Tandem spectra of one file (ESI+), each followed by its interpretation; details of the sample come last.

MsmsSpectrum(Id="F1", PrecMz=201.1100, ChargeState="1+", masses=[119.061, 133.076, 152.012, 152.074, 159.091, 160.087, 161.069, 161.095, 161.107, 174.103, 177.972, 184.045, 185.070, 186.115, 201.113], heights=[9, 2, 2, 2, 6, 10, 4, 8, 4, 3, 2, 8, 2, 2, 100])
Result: Ion formula C11H13N4+; adduct and structure open. Confidence 0.90. RT = 706 s.
Annotated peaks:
  201.113 = C11H13N4+ precursor
  174.103 = C10H12N3+
  161.107 = C10H13N2+
  161.095 = C9H11N3+•
  160.087 = C9H10N3+
  159.091 = C10H11N2+
  133.076 = C8H9N2+
  119.061 = C7H7N2+

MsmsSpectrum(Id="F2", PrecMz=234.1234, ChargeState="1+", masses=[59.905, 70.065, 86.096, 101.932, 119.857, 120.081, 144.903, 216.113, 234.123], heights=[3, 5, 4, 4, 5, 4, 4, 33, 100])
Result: C12H16N3O2+; most likely C12H15N3O2 as [M+H]+. No structure assigned. Confidence 0.75. RT = 136 s.
Annotated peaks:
  234.123 = C12H16N3O2+ precursor
  216.113 = C12H14N3O+
  120.081 = C8H10N+
  86.096 = C5H12N+
  70.065 = C4H8N+

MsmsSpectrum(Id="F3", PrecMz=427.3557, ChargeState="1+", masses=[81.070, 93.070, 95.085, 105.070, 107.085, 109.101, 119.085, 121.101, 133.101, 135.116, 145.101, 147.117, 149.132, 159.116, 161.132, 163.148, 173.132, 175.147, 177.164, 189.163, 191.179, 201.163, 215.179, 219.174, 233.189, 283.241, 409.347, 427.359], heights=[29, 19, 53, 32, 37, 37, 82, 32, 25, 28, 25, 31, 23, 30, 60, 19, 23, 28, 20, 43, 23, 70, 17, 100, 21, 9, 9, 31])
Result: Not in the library, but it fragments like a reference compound (CC(=CCCC(C)C1CCC2(C)C3=CCC4C(C)(C)C(=O)CCC4(C)C3CCC12C)C(=O)O) offset by -27.9949 = -CO. Ion C29H47O2+, neutral C29H46O2. The formula is firmer than the structure. RT = 351 s.
Annotated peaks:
  427.359 = C29H47O2+ precursor
  409.347 = C29H45O+
  219.174 = C15H23O+
  215.179 = C16H23+
  201.163 = C15H21+
  189.163 = C14H21+
  177.164 = C13H21+
  175.147 = C13H19+
  173.132 = C13H17+
  163.148 = C12H19+
  161.132 = C12H17+
  159.116 = C12H15+
  149.132 = C11H17+
  147.117 = C11H15+
  145.101 = C11H13+
  135.116 = C10H15+
  133.101 = C10H13+
  121.101 = C9H13+
  119.085 = C9H11+
  109.101 = C8H13+
  107.085 = C8H11+
  105.070 = C8H9+
  95.085 = C7H11+
  93.070 = C7H9+
  81.070 = C6H9+

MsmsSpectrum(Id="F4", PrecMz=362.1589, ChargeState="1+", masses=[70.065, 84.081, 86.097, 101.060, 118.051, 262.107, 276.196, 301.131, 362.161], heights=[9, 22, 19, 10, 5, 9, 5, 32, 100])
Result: Formula only (level 4): ion C19H24NO6+; adduct uncertain. RT = 30 s.
Annotated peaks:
  362.161 = C19H24NO6+ precursor
  301.131 = C17H19NO4+•
  262.107 = C14H16NO4+
  101.060 = C5H9O2+

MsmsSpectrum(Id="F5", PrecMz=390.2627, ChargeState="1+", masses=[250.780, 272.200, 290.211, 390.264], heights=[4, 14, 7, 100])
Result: Ion formula C23H36NO4+; adduct and structure open. Confidence 0.97. RT = 254 s.
Annotated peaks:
  390.264 = C23H36NO4+ precursor
  290.211 = C18H28NO2+
  272.200 = C18H26NO+

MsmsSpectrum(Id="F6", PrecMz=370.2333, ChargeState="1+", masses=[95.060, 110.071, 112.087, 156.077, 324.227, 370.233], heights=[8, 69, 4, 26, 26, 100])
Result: Best ion formula, uncertain: C18H32N3O5+. Class: Carboxylic acids and derivatives. Confidence 0.84. RT = 153 s.
Annotated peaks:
  370.233 = C18H32N3O5+ precursor
  324.227 = C17H30N3O3+
  156.077 = C6H10N3O2+
  112.087 = C5H10N3+
  110.071 = C5H8N3+
  95.060 = C5H7N2+

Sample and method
Source: Rattus norvegicus
Mass spectrometer: Q Exactive
Preparation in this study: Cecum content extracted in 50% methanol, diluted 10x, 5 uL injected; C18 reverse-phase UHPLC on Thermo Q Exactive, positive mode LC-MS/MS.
Material: cecum
Setting: site MI
Method: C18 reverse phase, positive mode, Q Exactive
Extract: 50% MeOH
Project: CMI - SEED - Cecum Metabolomics
